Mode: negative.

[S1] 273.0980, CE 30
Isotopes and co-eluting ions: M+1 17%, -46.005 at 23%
strong (>30%): 59.0137 [C2H3O2-] 87.0094 [C3H3O3- (C9H14O4 lost)] 213.0775 [C10H13O5- (C2H4O2 lost)] 273.0981 [C12H17O7- precursor]
medium (5-30%): 57.0344 [C3H5O-] 69.0664 97.0669 [C6H9O- (C6H8O6 lost)] 113.0619 [C6H9O2- (C6H8O5 lost)] 125.0983 [C8H13O- (C4H4O6 lost)] 127.0411 [C6H7O3- (C6H10O4 lost)] 169.0092 169.0879 [C9H13O3- (C3H4O4 lost)] 187.0981 [C9H15O4- (C3H2O3 lost)]
weak (<5%): 99.0462 [C5H7O2- (C7H10O5 lost)] 158.9517 214.0807 231.0878 [C10H15O6- (C2H2O lost)]
Annotation: Ion formula C12H17O7-; adduct and structure open. Retention time: 453 s.

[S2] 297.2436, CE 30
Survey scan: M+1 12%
strong (>30%): 297.2437 [C18H33O3- precursor]
medium (5-30%): 77.9659 253.2539 [C17H33O- (CO2 lost)] 279.2335 [C18H31O2- (H2O lost)]
weak (<5%): 57.0343 [C3H5O-] 59.0136 [C2H3O2-] 61.9882 73.0295 [C3H5O2-] 83.0508 [C5H7O-] 87.0093 [C3H3O3-] 97.0670 112.9867 113.0616 125.0617 [C7H9O2- (C11H24O lost)] 129.0559 [C6H9O3- (C12H24 lost)] 133.9693 160.9770 173.0232 175.0094 230.9742 254.2577 263.7951
Annotation: Ion formula C18H33O3-; adduct and structure open. Retention time: 448 s.

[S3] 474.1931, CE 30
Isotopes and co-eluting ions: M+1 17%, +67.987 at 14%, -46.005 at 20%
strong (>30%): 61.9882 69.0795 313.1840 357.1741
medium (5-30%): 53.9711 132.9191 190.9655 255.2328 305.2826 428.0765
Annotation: Not annotated. Retention time: 444 s.

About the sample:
Source: Homo sapiens
Instrument: Thermo Q Exactive Orbitrap
Study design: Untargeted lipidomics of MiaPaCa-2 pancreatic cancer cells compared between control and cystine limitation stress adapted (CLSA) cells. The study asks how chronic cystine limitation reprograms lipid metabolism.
Run details: material: pancreatic cancer cells; strain: MiaPaCa-2; extract: methanol/MTBE/water lipid extraction (upper MTBE phase); chromatography: Reversed phase; Cadenza CD-C18 HPLC column (3.0 μm) 2.0 mm i.d. x 150 mm length (Imtakt, CD025)
Study: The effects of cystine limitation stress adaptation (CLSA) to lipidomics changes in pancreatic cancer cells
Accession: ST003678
